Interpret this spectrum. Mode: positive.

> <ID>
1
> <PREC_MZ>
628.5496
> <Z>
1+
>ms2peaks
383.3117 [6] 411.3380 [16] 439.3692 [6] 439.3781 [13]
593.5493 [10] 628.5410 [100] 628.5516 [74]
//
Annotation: Composition C37H74NO6+; not identified further. Confidence 1.00. Eluted at 830 s.
Assigned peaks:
- 628.5516 C37H74NO6+ precursor
- 439.3781 C27H51O4+

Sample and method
Source: Homo sapiens
Preparation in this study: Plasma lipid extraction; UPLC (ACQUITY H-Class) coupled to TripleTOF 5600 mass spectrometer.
Clinical group: cervical intraepithelial neoplasia grade 1
Material: plasma
Project: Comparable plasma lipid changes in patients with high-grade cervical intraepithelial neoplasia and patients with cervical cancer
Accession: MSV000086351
